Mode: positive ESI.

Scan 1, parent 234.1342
95.0493|0.244 (C6H7O+)
99.0442|0.850 (C5H7O2+)
113.0599|0.384 (C6H9O2+)
135.0807|0.262
139.0756|0.399 (C8H11O2+ (loss of C2H9NO3))
141.0548|0.178 (C7H9O3+ (loss of C3H11NO2))
153.0913|0.317 (C9H13O2+ (loss of CH7NO3))
163.0755|0.380 (C10H11O2+ (loss of H9NO3))
181.0862|1.000 (C10H13O3+ (loss of 2 H2O + NH3))
199.0968|1.000 (C10H15O4+ (loss of H2O + NH3))
Interpretation: C10H20NO5+; most likely C10H16O5 as [M+NH4]+. No structure assigned. RT 46 s.

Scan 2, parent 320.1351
81.0339|0.042 (C5H5O+)
85.0287|0.295 (C4H5O2+)
97.0287|0.092 (C5H5O2+)
99.0443|0.032
109.0287|0.842 (C6H5O2+)
127.0393|0.091 (C6H7O3+)
141.0549|1.000 (C7H9O3+)
145.0499|0.100 (C6H9O4+)
274.1390|0.031
302.1599|0.035
Interpretation: The ion is C13H22NO8+. RT 34 s.

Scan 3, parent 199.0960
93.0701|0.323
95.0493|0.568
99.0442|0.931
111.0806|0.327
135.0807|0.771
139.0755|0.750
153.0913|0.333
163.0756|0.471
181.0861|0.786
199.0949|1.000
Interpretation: Unassigned. RT 43 s.

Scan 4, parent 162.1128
81.0702|0.060 (C6H9+ (loss of CH7NO3))
84.9600|0.208
85.0287|0.098 (C4H5O2+ (loss of C3H11NO))
100.0476|0.042
102.9704|0.032
109.0650|0.033
115.0756|0.030
116.0347|0.028
127.0756|1.000 (C7H11O2+ (loss of H2O + NH3))
145.0861|0.047
Interpretation: C7H16NO3+; most likely C7H12O3 as [M+NH4]+. No structure assigned. RT 35 s.

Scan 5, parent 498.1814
85.0287|0.197 (C4H5O2+)
97.0285|0.094 (C5H5O2+)
125.0235|0.418
127.0391|0.065 (C6H7O3+)
139.0390|0.031 (C7H7O3+)
145.0498|0.082 (C6H9O4+)
157.0499|1.000 (C7H9O4+)
181.0497|0.027 (C9H9O4+)
193.0500|0.033
223.0603|0.040 (C11H11O5+)
Interpretation: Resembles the [M+NH4]+ spectrum of Orcinol gentiobioside (Cc1cc(O)cc(OC2OC(COC3OC(CO)C(O)C(O)C3O)C(O)C(O)C2O)c1, m/z 466.1919); the precursor differs by +O2. Likely C19H28O14, observed as [M+NH4]+. The formula is firmer than the structure. RT 30 s.

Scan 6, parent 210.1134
105.0700|0.023
119.0732|0.016
120.0810|0.030
129.0698|0.018
146.0966|0.047 (C10H12N+ (loss of CH2O2 + H2O))
164.1073|1.000 (C10H14NO+ (loss of CH2O2))
182.0813|0.018
192.1020|0.039
192.1385|0.198
210.1132|0.235 (precursor)
Interpretation: The ion is C11H16NO3+. RT 33 s.

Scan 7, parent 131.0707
79.0181|0.215 (C5H3O+ (loss of CH8O2))
85.0287|0.558 (C4H5O2+ (loss of C2H6O))
85.0651|0.555 (C5H9O+ (loss of CH2O2))
87.0043|0.206
87.0443|0.306 (C4H7O2+ (loss of C2H4O))
88.0234|0.739
103.0544|0.252
113.0235|0.260
113.0599|1.000 (C6H9O2+ (loss of H2O))
131.0705|0.492 (precursor)
Interpretation: C6H11O3+; most likely C6H10O3 as [M+H]+. No structure assigned. RT 32 s.
Candidates for C6H10O3 [M+H]+, with the chance of each: 4-methyl-2-oxopentanoic acid, CC(C)CC(=O)C(=O)O, p=0.09; 4-Acetylbutyric acid, CC(=O)CCCC(=O)O, p=0.03; none of these, p=0.88

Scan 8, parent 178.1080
91.0545|0.052
97.0650|0.064 (C6H9O+ (loss of CH7NO3))
98.0682|0.049
99.0443|0.916 (C5H7O2+ (loss of C2H9NO2))
111.0444|0.079 (C6H7O2+ (loss of CH9NO2))
119.0495|0.145
129.0549|0.063 (C6H9O3+ (loss of CH7NO))
143.0706|1.000 (C7H11O3+ (loss of H2O + NH3))
160.0763|0.051
160.1122|0.072
Interpretation: C7H16NO4+; most likely C7H12O4 as [M+NH4]+. No structure assigned. RT 40 s.

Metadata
Mass spectrometer: Q Exactive
Run type: blank
Study: Homechem LCMS data
